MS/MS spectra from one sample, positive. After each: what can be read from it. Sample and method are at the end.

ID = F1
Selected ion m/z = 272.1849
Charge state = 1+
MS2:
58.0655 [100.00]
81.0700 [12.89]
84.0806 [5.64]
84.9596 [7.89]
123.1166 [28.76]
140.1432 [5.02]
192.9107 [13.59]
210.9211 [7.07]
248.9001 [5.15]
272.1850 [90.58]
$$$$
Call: Likely formula C14H25NO4 ([M+H]+, ion C14H26NO4+). RT 2.1 min.
Chance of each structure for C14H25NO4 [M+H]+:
COC(=O)CCC(=O)OC1CC(C)(C)NC(C)(C)C1 (0.30)
CC1(C)CC(OC(=O)CCCC(=O)O)CC(C)(C)N1 (0.28)
CC(CC(=O)OC1CC(C)(C)NC(C)(C)C1)C(=O)O (0.04)
none of these (0.38)
Annotated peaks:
58.0655 C3H8N+
81.0700 C6H9+ (C8H17NO4 lost)
84.0806 C5H10N+ (C9H16O4 lost)
123.1166 C9H15+ (C5H11NO4 lost)
140.1432 C9H18N+ (C5H8O4 lost)
272.1850 C14H26NO4+ precursor

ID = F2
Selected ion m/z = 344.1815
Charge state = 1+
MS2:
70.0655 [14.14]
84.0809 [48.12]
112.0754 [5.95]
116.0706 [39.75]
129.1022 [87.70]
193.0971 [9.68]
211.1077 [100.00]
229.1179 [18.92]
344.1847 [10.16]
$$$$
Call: Tentative composition C15H26N3O6+. RT 0.4 min.
Annotated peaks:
70.0655 C4H8N+
84.0809 C5H10N+
112.0754 C6H10NO+
116.0706 C5H10NO2+
129.1022 C6H13N2O+
193.0971 C10H13N2O2+ (C5H13NO4 lost)
211.1077 C10H15N2O3+ (C5H11NO3 lost)
229.1179 C10H17N2O4+ (C5H9NO2 lost)
344.1847 C15H26N3O6+ precursor

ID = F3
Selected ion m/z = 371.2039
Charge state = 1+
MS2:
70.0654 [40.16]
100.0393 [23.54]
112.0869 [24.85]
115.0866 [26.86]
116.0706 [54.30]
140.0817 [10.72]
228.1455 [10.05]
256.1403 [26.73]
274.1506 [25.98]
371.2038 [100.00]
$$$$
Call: Likely formula C15H26N6O5 ([M+H]+, ion C15H27N6O5+). RT 0.4 min.
Annotated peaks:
70.0654 C4H8N+
100.0393 C4H6NO2+
112.0869 C5H10N3+
115.0866 C5H11N2O+
116.0706 C5H10NO2+
140.0817 C6H10N3O+
228.1455 C9H18N5O2+ (C6H9NO3 lost)
256.1403 C10H18N5O3+ (C5H9NO2 lost)
274.1506 C10H20N5O4+ (C5H7NO lost)
371.2038 C15H27N6O5+ precursor

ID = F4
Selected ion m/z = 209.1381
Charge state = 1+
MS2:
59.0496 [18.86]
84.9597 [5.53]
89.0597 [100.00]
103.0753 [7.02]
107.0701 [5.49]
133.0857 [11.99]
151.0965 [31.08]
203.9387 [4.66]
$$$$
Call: Likely formula C9H20O5 ([M+H]+, ion C9H21O5+). RT 0.8 min.
Chance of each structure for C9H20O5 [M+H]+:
2-[2-[2-(2-hydroxyethoxy)ethoxy]ethoxy]propan-1-ol, CC(CO)OCCOCCOCCO (in silico) (0.16)
COCCOCCOCCOCCO (0.06)
none of these (0.78)
Annotated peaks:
59.0496 C3H7O+ (C6H14O4 lost)
89.0597 C4H9O2+ (C5H12O3 lost)
103.0753 C5H11O2+ (C4H10O3 lost)
107.0701 C4H11O3+ (C5H10O2 lost)
133.0857 C6H13O3+ (C3H8O2 lost)
151.0965 C6H15O4+ (C3H6O lost)

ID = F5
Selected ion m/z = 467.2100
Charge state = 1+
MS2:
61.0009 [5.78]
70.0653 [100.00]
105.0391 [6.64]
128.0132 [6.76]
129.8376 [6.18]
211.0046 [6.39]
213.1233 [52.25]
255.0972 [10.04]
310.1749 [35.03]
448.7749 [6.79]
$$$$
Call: Unknown. RT 1.1 min.

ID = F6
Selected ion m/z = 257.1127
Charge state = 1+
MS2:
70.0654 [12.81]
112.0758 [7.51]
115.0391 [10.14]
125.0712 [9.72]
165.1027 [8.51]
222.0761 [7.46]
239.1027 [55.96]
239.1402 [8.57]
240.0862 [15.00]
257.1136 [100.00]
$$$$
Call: The ion is C11H17N2O5+. RT 0.4 min.
Annotated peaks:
70.0654 C4H8N+ (C7H9NO5 lost)
112.0758 C6H10NO+ (C5H7NO4 lost)
115.0391 C5H7O3+ (C6H10N2O2 lost)
125.0712 C6H9N2O+ (C5H8O4 lost)
165.1027 C9H13N2O+ (C2H4O4 lost)
222.0761 C11H12NO4+ (H2O + NH3 lost)
239.1027 C11H15N2O4+ (H2O lost)
240.0862 C11H14NO5+ (NH3 lost)
257.1136 C11H17N2O5+ precursor

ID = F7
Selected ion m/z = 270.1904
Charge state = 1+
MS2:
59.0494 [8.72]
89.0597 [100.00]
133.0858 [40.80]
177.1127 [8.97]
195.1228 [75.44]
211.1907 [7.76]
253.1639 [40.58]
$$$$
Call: Likely formula C11H24O6 ([M+NH4]+, ion C11H28NO6+). Class: Organooxygen compounds. RT 1.5 min.
Chance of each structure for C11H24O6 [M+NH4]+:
CC(CO)OCCOCCOCCOCCO (in silico) (0.10)
CC(O)COCCOCCOCCOCCO (0.10)
2,5,8,11,14-Pentaoxahexadecan-16-ol, COCCOCCOCCOCCOCCO (0.07)
none of these (0.73)
Annotated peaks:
59.0494 C3H7O+
89.0597 C4H9O2+ (C7H19NO4 lost)
133.0858 C6H13O3+ (C5H15NO3 lost)
177.1127 C8H17O4+ (C3H11NO2 lost)
195.1228 C8H19O5+ (C3H9NO lost)
253.1639 C11H25O6+ (NH3 lost)

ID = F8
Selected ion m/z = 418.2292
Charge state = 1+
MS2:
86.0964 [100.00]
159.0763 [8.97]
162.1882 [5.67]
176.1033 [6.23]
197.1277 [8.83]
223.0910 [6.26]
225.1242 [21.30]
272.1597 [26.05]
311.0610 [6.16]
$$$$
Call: Likely formula C17H31N5O7 ([M+H]+, ion C17H32N5O7+). RT 1.2 min.
Annotated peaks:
86.0964 C5H12N+
159.0763 C6H11N2O3+
176.1033 C6H14N3O3+
197.1277 C10H17N2O2+
225.1242 C11H17N2O3+ (C6H15N3O4 lost)
272.1597 C12H22N3O4+ (C5H10N2O3 lost)

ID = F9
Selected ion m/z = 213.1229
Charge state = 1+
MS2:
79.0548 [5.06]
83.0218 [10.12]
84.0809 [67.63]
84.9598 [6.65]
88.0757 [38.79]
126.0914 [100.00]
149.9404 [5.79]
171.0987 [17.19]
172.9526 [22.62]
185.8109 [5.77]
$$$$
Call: The ion is C10H17N2O3+. RT 1.4 min.
Annotated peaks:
79.0548 C6H7+ (C4H10N2O3 lost)
84.0809 C5H10N+ (C5H7NO3 lost)
88.0757 C4H10NO+ (C6H7NO2 lost)
126.0914 C7H12NO+ (C3H5NO2 lost)

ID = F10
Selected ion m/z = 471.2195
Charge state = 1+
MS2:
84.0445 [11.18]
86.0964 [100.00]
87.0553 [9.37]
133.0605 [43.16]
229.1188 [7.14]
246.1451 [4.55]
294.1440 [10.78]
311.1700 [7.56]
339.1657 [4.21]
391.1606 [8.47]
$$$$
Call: Likely formula C19H30N6O8 ([M+H]+, ion C19H31N6O8+). RT 0.8 min.
Chance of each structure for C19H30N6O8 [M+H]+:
CC(C)CC(NC(=O)C(CC(N)=O)NC(=O)C1CCC(=O)N1)C(=O)NC(CC(N)=O)C(=O)O (in silico) (0.20)
none of these (0.80)
Annotated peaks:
84.0445 C4H6NO+
86.0964 C5H12N+
87.0553 C3H7N2O+
133.0605 C4H9N2O3+
246.1451 C10H20N3O4+
294.1440 C14H20N3O4+ (C5H11N3O4 lost)
339.1657 C15H23N4O5+ (C4H8N2O3 lost)
391.1606 C18H23N4O6+ (CH8N2O2 lost)

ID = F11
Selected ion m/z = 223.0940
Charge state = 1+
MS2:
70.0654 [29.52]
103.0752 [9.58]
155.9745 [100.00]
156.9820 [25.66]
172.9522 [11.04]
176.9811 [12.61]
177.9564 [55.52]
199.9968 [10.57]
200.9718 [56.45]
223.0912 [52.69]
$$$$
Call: Unassigned. RT 1.3 min.

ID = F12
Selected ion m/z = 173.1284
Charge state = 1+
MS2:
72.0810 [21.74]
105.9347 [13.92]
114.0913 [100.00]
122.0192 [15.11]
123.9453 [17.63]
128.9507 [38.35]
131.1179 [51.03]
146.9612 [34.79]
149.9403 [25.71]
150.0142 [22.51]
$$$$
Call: N-(4-acetamidobutyl)acetamide, C8H16N2O2, [M+H]+, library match (level 2). SMILES CC(=O)NCCCCNC(C)=O. RT 0.5 min.
Annotated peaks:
72.0810 C4H10N+ (C4H7NO2 lost)
114.0913 C6H12NO+ (piece *CCCCNC(C)=O)
131.1179 C6H15N2O+ (C2H2O lost)

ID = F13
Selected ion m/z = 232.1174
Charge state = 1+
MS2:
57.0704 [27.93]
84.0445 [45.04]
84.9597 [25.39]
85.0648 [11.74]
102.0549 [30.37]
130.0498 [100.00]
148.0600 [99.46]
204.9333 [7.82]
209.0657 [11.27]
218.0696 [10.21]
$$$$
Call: Likely formula C10H17NO5 ([M+H]+, ion C10H18NO5+). RT 1.3 min.
Chance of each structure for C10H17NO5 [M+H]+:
CC(C)CC(=O)NC(CCC(=O)O)C(=O)O (0.32)
Glu-C5:0, CCCCC(=O)NC(CCC(=O)O)C(=O)O (in silico) (0.03)
none of these (0.65)
Annotated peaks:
57.0704 C4H9+ (C6H9NO5 lost)
84.0445 C4H6NO+ (C6H12O4 lost)
85.0648 C5H9O+ (C5H9NO4 lost)
102.0549 C4H8NO2+ (C6H10O3 lost)
130.0498 C5H8NO3+ (C5H10O2 lost)
148.0600 C5H10NO4+ (C5H8O lost)

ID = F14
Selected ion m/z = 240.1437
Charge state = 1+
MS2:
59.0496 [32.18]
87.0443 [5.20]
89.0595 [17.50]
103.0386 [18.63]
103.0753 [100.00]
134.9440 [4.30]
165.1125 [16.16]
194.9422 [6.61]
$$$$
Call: The ion is C9H22NO6+. RT 1.1 min.
Annotated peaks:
59.0496 C3H7O+ (C6H15NO5 lost)
87.0443 C4H7O2+ (C5H15NO4 lost)
89.0595 C4H9O2+ (C5H13NO4 lost)
103.0386 C4H7O3+ (C5H15NO3 lost)
103.0753 C5H11O2+ (C4H11NO4 lost)
165.1125 C7H17O4+ (C2H5NO2 lost)

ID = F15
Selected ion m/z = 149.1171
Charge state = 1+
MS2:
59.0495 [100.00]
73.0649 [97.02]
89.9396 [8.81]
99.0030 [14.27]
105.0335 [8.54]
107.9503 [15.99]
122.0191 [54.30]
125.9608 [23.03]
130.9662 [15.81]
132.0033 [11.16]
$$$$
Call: Likely formula C7H16O3 ([M+H]+, ion C7H17O3+). RT 1.3 min.
Annotated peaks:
59.0495 C3H7O+ (C4H10O2 lost)
73.0649 C4H9O+ (C3H8O2 lost)

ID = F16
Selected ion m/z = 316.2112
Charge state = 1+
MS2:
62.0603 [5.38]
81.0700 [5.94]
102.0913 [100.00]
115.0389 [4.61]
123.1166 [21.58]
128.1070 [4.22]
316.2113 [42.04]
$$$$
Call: Likely formula C16H29NO5 ([M+H]+, ion C16H30NO5+). RT 1.9 min.
Chance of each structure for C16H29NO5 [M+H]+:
COC(=O)CCC(=O)OCCN1C(C)(C)CC(O)CC1(C)C (0.11)
CC1(C)CC(OC(=O)CCCC(=O)O)CC(C)(C)N1CCO (in silico) (0.03)
COC(=O)CCC(=O)OC1CC(C)(C)N(CCO)C(C)(C)C1 (in silico) (0.03)
none of these (0.83)
Annotated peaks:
62.0603 C2H8NO+
81.0700 C6H9+
102.0913 C5H12NO+
115.0389 C5H7O3+
123.1166 C9H15+ (C7H15NO5 lost)
128.1070 C7H14NO+ (C9H16O4 lost)
316.2113 C16H30NO5+ precursor

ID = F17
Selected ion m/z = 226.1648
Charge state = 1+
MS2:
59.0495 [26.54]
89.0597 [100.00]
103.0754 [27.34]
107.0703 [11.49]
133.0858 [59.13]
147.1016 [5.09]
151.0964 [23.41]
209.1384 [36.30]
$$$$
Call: Likely formula C9H20O5 ([M+NH4]+, ion C9H24NO5+). RT 0.8 min.
Chance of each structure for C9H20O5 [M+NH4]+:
COCCOCCOCCOCCO (0.45)
3-[2-[2-(2-hydroxyethoxy)ethoxy]ethoxy]propan-1-ol, OCCCOCCOCCOCCO (in silico) (0.05)
1-[2-[2-(2-hydroxyethoxy)ethoxy]ethoxy]propan-2-ol, CC(O)COCCOCCOCCO (in silico) (0.03)
none of these (0.47)
Annotated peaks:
59.0495 C3H7O+ (C6H17NO4 lost)
89.0597 C4H9O2+ (C5H15NO3 lost)
103.0754 C5H11O2+ (C4H13NO3 lost)
107.0703 C4H11O3+ (C5H13NO2 lost)
133.0858 C6H13O3+ (C3H11NO2 lost)
147.1016 C7H15O3+ (C2H9NO2 lost)
151.0964 C6H15O4+ (C3H9NO lost)
209.1384 C9H21O5+ (NH3 lost)

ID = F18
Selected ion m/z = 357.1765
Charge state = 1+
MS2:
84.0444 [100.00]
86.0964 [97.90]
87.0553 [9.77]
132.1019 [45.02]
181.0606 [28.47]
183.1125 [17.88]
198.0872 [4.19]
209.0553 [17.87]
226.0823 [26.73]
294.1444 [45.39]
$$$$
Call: Likely formula C15H24N4O6 ([M+H]+, ion C15H25N4O6+). RT 1.9 min.
Annotated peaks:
84.0444 C4H6NO+
86.0964 C5H12N+
87.0553 C3H7N2O+
132.1019 C6H14NO2+
181.0606 C8H9N2O3+ (C7H16N2O3 lost)
183.1125 C9H15N2O2+ (C6H10N2O4 lost)
198.0872 C8H12N3O3+ (C7H13NO3 lost)
209.0553 C9H9N2O4+ (C6H16N2O2 lost)
226.0823 C9H12N3O4+ (C6H13NO2 lost)
294.1444 C14H20N3O4+ (CH5NO2 lost)

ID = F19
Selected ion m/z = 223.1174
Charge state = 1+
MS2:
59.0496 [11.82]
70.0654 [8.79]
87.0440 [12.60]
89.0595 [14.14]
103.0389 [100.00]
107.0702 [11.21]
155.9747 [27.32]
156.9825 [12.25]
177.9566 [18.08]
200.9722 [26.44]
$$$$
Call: Likely formula C9H18O6 ([M+H]+, ion C9H19O6+). RT 0.8 min.
Annotated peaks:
59.0496 C3H7O+ (C6H12O5 lost)
87.0440 C4H7O2+ (C5H12O4 lost)
89.0595 C4H9O2+ (C5H10O4 lost)
103.0389 C4H7O3+ (C5H12O3 lost)
107.0702 C4H11O3+ (C5H8O3 lost)

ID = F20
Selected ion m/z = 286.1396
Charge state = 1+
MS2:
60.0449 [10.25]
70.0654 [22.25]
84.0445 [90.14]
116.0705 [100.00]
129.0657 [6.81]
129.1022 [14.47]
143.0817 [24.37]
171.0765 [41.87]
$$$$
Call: Likely formula C12H19N3O5 ([M+H]+, ion C12H20N3O5+). RT 0.5 min.
Chance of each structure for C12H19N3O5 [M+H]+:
CC(=O)NC(CCC(N)=O)C(=O)N1CCCC1C(=O)O (in silico) (0.13)
none of these (0.87)
Annotated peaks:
60.0449 C2H6NO+
70.0654 C4H8N+
84.0445 C4H6NO+
116.0705 C5H10NO2+ (C7H10N2O3 lost)
129.0657 C5H9N2O2+ (C7H11NO3 lost)
129.1022 C6H13N2O+ (C6H7NO4 lost)
143.0817 C6H11N2O2+ (C6H9NO3 lost)
171.0765 C7H11N2O3+ (C5H9NO2 lost)

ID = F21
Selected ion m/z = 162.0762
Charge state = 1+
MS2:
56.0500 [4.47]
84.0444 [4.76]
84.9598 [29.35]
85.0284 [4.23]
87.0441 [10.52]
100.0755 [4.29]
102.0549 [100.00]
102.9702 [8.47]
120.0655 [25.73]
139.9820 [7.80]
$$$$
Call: Likely formula C6H11NO4 ([M+H]+, ion C6H12NO4+). RT 0.5 min.
Chance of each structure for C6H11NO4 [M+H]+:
N-acetyl-threonine, CC(=O)NC(C(=O)O)C(C)O (0.14)
O-acetyl-threonine, CC(=O)OC(C)C(N)C(=O)O (0.05)
none of these (0.81)
Annotated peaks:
56.0500 C3H6N+ (C3H6O4 lost)
84.0444 C4H6NO+ (C2H6O3 lost)
85.0284 C4H5O2+ (C2H7NO2 lost)
87.0441 C4H7O2+ (C2H5NO2 lost)
100.0755 C5H10NO+ (CH2O3 lost)
102.0549 C4H8NO2+ (C2H4O2 lost)
120.0655 C4H10NO3+ (C2H2O lost)

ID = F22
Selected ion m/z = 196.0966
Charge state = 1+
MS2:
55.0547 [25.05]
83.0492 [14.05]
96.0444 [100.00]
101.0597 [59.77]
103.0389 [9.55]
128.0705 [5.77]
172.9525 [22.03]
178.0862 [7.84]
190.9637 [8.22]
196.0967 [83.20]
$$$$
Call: The ion is C10H14NO3+. RT 0.4 min.
Chance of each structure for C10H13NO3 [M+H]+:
5-(4-oxo-1-pyridinyl)pentanoic acid, O=C(O)CCCCn1ccc(=O)cc1 (0.14)
O=C([O-])CCCC[n+]1cccc(O)c1 (in silico) (0.03)
none of these (0.83)
Annotated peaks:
55.0547 C4H7+ (C6H7NO3 lost)
83.0492 C5H7O+ (C5H7NO2 lost)
96.0444 C5H6NO+ (C5H8O2 lost)
101.0597 C5H9O2+ (C5H5NO lost)
103.0389 C4H7O3+ (C6H7N lost)
128.0705 C6H10NO2+ (C4H4O lost)
178.0862 C10H12NO2+ (H2O lost)
196.0967 C10H14NO3+ precursor

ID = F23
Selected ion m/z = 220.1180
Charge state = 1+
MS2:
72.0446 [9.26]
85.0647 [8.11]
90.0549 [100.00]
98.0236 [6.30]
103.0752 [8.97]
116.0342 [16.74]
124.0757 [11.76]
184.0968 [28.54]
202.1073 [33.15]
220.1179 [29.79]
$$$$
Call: Putatively pantothenic acid (C9H17NO5, [M+H]+): CC(C)(CO)C(O)C(=O)NCCC(=O)O. RT 0.5 min.
Annotated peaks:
72.0446 C3H6NO+ (C6H12O4 lost)
85.0647 C5H9O+ (C4H9NO4 lost)
90.0549 C3H8NO2+ (C6H10O3 lost)
98.0236 C4H4NO2+ (C5H14O3 lost)
103.0752 C5H11O2+ (piece *C(O)C(C)(C)CO)
116.0342 C4H6NO3+ (piece *C(=O)NCCC(=O)O)
124.0757 C7H10NO+ (C2H8O4 lost)
184.0968 C9H14NO3+ (2 H2O lost)
202.1073 C9H16NO4+ (H2O lost)
220.1179 C9H18NO5+ precursor

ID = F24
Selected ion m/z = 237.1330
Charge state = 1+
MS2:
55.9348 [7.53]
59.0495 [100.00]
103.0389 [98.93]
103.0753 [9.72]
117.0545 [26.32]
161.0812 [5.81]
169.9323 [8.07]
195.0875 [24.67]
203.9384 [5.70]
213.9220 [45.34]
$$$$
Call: Likely formula C10H20O6 ([M+H]+, ion C10H21O6+). RT 1.9 min.
Chance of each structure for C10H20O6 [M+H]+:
methyl 2-[2-[2-(2-methoxyethoxy)ethoxy]ethoxy]acetate, COCCOCCOCCOCC(=O)OC (0.24)
2-methoxyethyl 2-[2-(2-methoxyethoxy)ethoxy]acetate, COCCOCCOCC(=O)OCCOC (0.11)
none of these (0.65)
Annotated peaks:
59.0495 C3H7O+ (C7H14O5 lost)
103.0389 C4H7O3+ (C6H14O3 lost)
103.0753 C5H11O2+ (C5H10O4 lost)
117.0545 C5H9O3+ (C5H12O3 lost)
161.0812 C7H13O4+ (C3H8O2 lost)

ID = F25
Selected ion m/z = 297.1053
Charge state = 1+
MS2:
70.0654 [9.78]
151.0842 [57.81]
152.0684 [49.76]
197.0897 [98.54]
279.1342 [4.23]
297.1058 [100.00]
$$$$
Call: Likely formula C11H18N2O6 ([M+Na]+, ion C11H18N2NaO6+). Class: Carboxylic acids and derivatives. RT 0.4 min.
Annotated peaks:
70.0654 C4H8N+
151.0842 C6H12N2NaO+ (C5H6O5 lost)
152.0684 C6H11NNaO2+ (C5H7NO4 lost)
197.0897 C7H14N2NaO3+ (C4H4O3 lost)
297.1058 C11H18N2NaO6+ precursor

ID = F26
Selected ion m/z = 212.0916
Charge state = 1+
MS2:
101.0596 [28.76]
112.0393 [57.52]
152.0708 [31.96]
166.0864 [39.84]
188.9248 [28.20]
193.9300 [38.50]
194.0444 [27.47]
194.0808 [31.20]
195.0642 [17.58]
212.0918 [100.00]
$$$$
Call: The ion is C10H14NO4+. RT 0.4 min.
Annotated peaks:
101.0596 C5H9O2+ (C5H5NO2 lost)
112.0393 C5H6NO2+ (C5H8O2 lost)
152.0708 C8H10NO2+ (C2H4O2 lost)
166.0864 C9H12NO2+ (CH2O2 lost)
194.0808 C10H12NO3+ (H2O lost)
195.0642 C10H11O4+ (NH3 lost)
212.0918 C10H14NO4+ precursor

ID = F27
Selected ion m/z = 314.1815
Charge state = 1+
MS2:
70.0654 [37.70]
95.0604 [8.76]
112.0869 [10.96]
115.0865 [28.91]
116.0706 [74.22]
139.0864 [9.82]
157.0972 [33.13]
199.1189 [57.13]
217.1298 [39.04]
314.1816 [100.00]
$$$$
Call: Likely formula C13H23N5O4 ([M+H]+, ion C13H24N5O4+). Class: Polypeptides. RT 0.4 min.
Chance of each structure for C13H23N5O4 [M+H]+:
CC(=O)NC(CCCNC(=N)N)C(=O)N1CCCC1C(=O)O (in silico) (0.21)
none of these (0.79)
Annotated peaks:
70.0654 C4H8N+
95.0604 C5H7N2+
112.0869 C5H10N3+
115.0865 C5H11N2O+ (C8H13N3O3 lost)
116.0706 C5H10NO2+ (C8H14N4O2 lost)
139.0864 C7H11N2O+ (C6H13N3O3 lost)
157.0972 C7H13N2O2+ (C6H11N3O2 lost)
199.1189 C8H15N4O2+ (C5H9NO2 lost)
217.1298 C8H17N4O3+ (C5H7NO lost)
314.1816 C13H24N5O4+ precursor

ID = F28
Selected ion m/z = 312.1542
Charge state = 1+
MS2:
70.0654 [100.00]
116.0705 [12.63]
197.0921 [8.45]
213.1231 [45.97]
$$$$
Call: Likely formula C14H21N3O5 ([M+H]+, ion C14H22N3O5+). RT 0.7 min.
Chance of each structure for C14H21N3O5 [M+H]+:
CC(=O)NCC(=O)N1CCCC1C(=O)N1CCCC1C(=O)O (in silico) (0.20)
none of these (0.80)
Annotated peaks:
70.0654 C4H8N+
116.0705 C5H10NO2+ (C9H12N2O3 lost)
197.0921 C9H13N2O3+ (C5H9NO2 lost)
213.1231 C10H17N2O3+ (C4H5NO2 lost)

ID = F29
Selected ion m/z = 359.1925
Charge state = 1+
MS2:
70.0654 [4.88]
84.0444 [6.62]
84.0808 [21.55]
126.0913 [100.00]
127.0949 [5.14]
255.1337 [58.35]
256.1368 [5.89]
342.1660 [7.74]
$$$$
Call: Likely formula C15H26N4O6 ([M+H]+, ion C15H27N4O6+). RT 0.5 min.
Annotated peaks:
70.0654 C4H8N+
84.0444 C4H6NO+
84.0808 C5H10N+
126.0913 C7H12NO+
255.1337 C12H19N2O4+ (C3H8N2O2 lost)
342.1660 C15H24N3O6+ (NH3 lost)

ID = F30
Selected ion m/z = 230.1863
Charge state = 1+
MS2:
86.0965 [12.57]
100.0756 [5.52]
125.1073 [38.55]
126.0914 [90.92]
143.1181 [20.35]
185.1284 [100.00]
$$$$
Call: The ion is C11H24N3O2+. Class: Carboxylic acids and derivatives. RT 0.7 min.
Annotated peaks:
86.0965 C5H12N+ (C6H12N2O2 lost)
100.0756 C5H10NO+ (C6H14N2O lost)
125.1073 C7H13N2+ (C4H11NO2 lost)
126.0914 C7H12NO+ (C4H12N2O lost)
143.1181 C7H15N2O+ (C4H9NO lost)
185.1284 C9H17N2O2+ (C2H7N lost)

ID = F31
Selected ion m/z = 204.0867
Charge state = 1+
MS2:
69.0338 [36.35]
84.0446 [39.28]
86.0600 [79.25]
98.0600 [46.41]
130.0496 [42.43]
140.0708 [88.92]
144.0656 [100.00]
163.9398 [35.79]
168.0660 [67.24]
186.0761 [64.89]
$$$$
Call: The ion is C8H14NO5+. RT 0.4 min.
Annotated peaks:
69.0338 C4H5O+ (C4H9NO4 lost)
84.0446 C4H6NO+ (C4H8O4 lost)
86.0600 C4H8NO+ (C4H6O4 lost)
98.0600 C5H8NO+ (C3H6O4 lost)
130.0496 C5H8NO3+ (C3H6O2 lost)
140.0708 C7H10NO2+ (CH2O2 + H2O lost)
144.0656 C6H10NO3+ (C2H4O2 lost)
168.0660 C8H10NO3+ (2 H2O lost)
186.0761 C8H12NO4+ (H2O lost)

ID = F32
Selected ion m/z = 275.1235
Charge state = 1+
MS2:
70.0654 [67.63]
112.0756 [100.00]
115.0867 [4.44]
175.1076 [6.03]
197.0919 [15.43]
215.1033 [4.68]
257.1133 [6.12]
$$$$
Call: Level 3: related to the [M+H]+ ion of 2,5-Bis(acetylamino)pentanoic acid, CC(=O)NCCCC(NC(C)=O)C(=O)O, with +C2H2O2 (+58.0055 Da). Formula C11H18N2O6, [M+H]+. The link is tentative. RT 0.4 min.
Annotated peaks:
70.0654 C4H8N+
112.0756 C6H10NO+ (C5H9NO5 lost)
115.0867 C5H11N2O+ (C6H8O5 lost)
175.1076 C7H15N2O3+ (C4H4O3 lost)
197.0919 C9H13N2O3+ (C2H6O3 lost)
215.1033 C9H15N2O4+ (C2H4O2 lost)
257.1133 C11H17N2O5+ (H2O lost)

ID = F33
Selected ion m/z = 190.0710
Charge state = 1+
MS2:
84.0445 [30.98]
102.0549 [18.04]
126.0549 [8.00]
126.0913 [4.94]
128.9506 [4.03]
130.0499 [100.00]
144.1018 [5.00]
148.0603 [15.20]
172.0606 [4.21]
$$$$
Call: Level 2: N-acetyl-dl-glutamic acid | C7H11NO5 | [M+H]+ | CC(=O)NC(CCC(=O)O)C(=O)O A positional isomer or stereoisomer could give the same spectrum. RT 0.4 min.
Annotated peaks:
84.0445 C4H6NO+ (C3H6O4 lost)
102.0549 C4H8NO2+ (C3H4O3 lost)
126.0549 C6H8NO2+ (CH2O2 + H2O lost)
130.0499 C5H8NO3+ (piece *CC(NC(C)=O)C(=O)O)
148.0603 C5H10NO4+ (C2H2O lost)
172.0606 C7H10NO4+ (H2O lost)

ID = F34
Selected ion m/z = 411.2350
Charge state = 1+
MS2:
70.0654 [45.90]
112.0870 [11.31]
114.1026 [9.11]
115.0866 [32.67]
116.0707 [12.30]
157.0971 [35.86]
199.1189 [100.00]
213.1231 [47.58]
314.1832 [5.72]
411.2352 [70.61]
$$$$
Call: Likely formula C18H30N6O5 ([M+H]+, ion C18H31N6O5+). RT 0.7 min.
Chance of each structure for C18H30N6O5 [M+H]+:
CC(=O)NC(CCCNC(=N)N)C(=O)N1CCCC1C(=O)N1CCCC1C(=O)O (in silico) (0.16)
none of these (0.84)
Annotated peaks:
70.0654 C4H8N+
112.0870 C5H10N3+
114.1026 C5H12N3+
115.0866 C5H11N2O+
116.0707 C5H10NO2+
157.0971 C7H13N2O2+
199.1189 C8H15N4O2+
213.1231 C10H17N2O3+ (C8H14N4O2 lost)
314.1832 C13H24N5O4+ (C5H7NO lost)
411.2352 C18H31N6O5+ precursor

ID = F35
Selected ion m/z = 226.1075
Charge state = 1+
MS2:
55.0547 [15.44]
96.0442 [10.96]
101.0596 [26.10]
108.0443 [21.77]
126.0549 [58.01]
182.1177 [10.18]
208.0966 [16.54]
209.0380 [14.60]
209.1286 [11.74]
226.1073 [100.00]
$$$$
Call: Likely formula C11H15NO4 ([M+H]+, ion C11H16NO4+). RT 0.4 min.
Annotated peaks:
55.0547 C4H7+ (C7H9NO4 lost)
96.0442 C5H6NO+ (C6H10O3 lost)
101.0596 C5H9O2+ (C6H7NO2 lost)
108.0443 C6H6NO+ (C5H10O3 lost)
126.0549 C6H8NO2+ (C5H8O2 lost)
182.1177 C10H16NO2+ (CO2 lost)
208.0966 C11H14NO3+ (H2O lost)
226.1073 C11H16NO4+ precursor

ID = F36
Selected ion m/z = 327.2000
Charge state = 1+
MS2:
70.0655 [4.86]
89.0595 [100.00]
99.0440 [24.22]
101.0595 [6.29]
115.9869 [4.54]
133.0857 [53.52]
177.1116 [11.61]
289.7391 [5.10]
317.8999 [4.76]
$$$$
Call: [M+H]+ of C14H30O8: heptaethylene glycol, OCCOCCOCCOCCOCCOCCOCCO. Class: Organooxygen compounds. RT 2.1 min.
Chance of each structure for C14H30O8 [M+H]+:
heptaethylene glycol, OCCOCCOCCOCCOCCOCCOCCO (0.94)
none of these (0.06)
Annotated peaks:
89.0595 C4H9O2+ (piece *CCOCCO)
99.0440 C5H7O2+
101.0595 C5H9O2+
133.0857 C6H13O3+ (piece *CCOCCOCCO)
177.1116 C8H17O4+ (piece *CCOCCOCCOCCO)

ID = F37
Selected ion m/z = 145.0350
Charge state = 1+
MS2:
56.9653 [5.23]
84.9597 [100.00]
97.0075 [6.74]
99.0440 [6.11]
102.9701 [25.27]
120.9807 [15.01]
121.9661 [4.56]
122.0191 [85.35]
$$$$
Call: No annotation. RT 1.2 min.

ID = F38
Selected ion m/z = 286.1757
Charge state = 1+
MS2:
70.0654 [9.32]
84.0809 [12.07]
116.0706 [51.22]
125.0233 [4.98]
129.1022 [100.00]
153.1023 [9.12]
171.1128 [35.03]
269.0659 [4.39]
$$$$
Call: Likely formula C13H23N3O4 ([M+H]+, ion C13H24N3O4+). Class: Carboxylic acids and derivatives. RT 0.4 min.
Chance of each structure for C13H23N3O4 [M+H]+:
NCCCCCC(=O)NCC(=O)N1CCCC1C(=O)O (0.17)
CC(=O)NC(CCCCN)C(=O)N1CCCC1C(=O)O (in silico) (0.07)
none of these (0.76)
Annotated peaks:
70.0654 C4H8N+
84.0809 C5H10N+
116.0706 C5H10NO2+ (C8H14N2O2 lost)
125.0233 C6H5O3+ (C7H19N3O lost)
129.1022 C6H13N2O+ (C7H11NO3 lost)
153.1023 C8H13N2O+ (C5H11NO3 lost)
171.1128 C8H15N2O2+ (C5H9NO2 lost)

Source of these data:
Organism or sample type: Homo sapiens
Mass spectrometer: Q Exactive
Preparation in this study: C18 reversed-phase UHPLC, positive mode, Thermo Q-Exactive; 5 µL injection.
Time: 19:00
Method: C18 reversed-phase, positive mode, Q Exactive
Title: SEED - - part 1 Jan 2018
